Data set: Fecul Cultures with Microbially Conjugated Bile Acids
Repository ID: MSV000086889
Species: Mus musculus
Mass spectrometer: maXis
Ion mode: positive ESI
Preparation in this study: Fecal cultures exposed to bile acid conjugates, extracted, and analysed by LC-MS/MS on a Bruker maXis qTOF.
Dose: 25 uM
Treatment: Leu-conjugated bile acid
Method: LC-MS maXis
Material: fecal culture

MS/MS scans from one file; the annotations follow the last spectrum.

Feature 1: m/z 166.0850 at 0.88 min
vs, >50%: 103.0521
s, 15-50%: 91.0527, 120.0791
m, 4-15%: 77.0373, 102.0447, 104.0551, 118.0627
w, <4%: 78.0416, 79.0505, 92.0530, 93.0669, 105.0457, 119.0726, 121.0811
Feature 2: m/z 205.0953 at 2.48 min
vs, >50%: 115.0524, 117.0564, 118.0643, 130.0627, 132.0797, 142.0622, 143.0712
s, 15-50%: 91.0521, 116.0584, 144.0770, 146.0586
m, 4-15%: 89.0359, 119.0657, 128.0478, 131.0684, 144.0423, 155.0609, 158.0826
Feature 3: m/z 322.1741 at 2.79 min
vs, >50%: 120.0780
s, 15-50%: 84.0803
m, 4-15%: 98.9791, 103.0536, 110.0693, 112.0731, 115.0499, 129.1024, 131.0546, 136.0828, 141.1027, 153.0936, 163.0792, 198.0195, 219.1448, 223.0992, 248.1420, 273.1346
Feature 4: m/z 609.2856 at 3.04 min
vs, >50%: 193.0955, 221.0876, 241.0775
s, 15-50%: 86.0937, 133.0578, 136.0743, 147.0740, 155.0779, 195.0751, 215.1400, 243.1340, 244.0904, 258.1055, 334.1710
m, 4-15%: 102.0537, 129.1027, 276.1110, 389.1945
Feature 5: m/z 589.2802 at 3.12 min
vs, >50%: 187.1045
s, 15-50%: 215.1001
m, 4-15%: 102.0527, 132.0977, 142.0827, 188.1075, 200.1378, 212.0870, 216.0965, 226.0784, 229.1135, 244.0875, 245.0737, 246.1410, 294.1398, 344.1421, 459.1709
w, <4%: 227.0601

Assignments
1 (166.0850): Fragments: 120.0791 C8H10N+, 118.0627 C8H8N+, 103.0521 C8H7+, 91.0527 C7H7+, 77.0373 C6H5+. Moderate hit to Phenylalanine, NC(Cc1ccccc1)C(=O)O; C9H11NO2 as [M+H]+. The formula is firmer than the structure.
2 (205.0953): [M+H]+ of Tryptophan (C11H12N2O2); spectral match. NC(Cc1c[nH]c2ccccc12)C(=O)O. Belongs to Indoles and derivatives.
3 (322.1741): Ion C16H24N3O4+, likely [M+H]+ of C16H23N3O4; structure open.
Chance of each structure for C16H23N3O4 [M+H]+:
  Phe-Gly-Val, CC(C)C(NC(=O)CNC(=O)C(N)Cc1ccccc1)C(=O)O: 0.06
  Phe-Val-Gly, CC(C)C(NC(=O)C(N)Cc1ccccc1)C(=O)NCC(=O)O: 0.05
  Val-Phe-Gly, CC(C)C(N)C(=O)NC(Cc1ccccc1)C(=O)NCC(=O)O: 0.04
  not listed: 0.85
4 (609.2856): Peaks explained: 258.1055 C10H16N3O5+, 193.0955 C10H13N2O2+, 136.0743 C8H10NO+. Ion C27H41N6O10+, likely [M+H]+ of C27H40N6O10; structure open.
Chance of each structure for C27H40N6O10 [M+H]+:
  CC(C)CC(NC(=O)C(Cc1ccc(O)cc1)NC(=O)CN)C(=O)NC(CCC(=O)O)C(=O)NC(CCC(N)=O)C(=O)O (in silico): 0.13
  not listed: 0.87
5 (589.2802): Ion C24H41N6O11+, likely [M+H]+ of C24H40N6O11; structure open.
Chance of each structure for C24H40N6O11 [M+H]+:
  CC(C)CC(NC(=O)C(CC(N)=O)NC(=O)C(CCC(=O)O)NC(=O)C(NC(=O)C(N)CC(=O)O)C(C)C)C(=O)O (in silico): 0.07
  CCC(C)C(NC(=O)C(CC(N)=O)NC(=O)C(CCC(=O)O)NC(=O)C(NC(=O)C(N)CC(=O)O)C(C)C)C(=O)O (in silico): 0.04
  not listed: 0.89
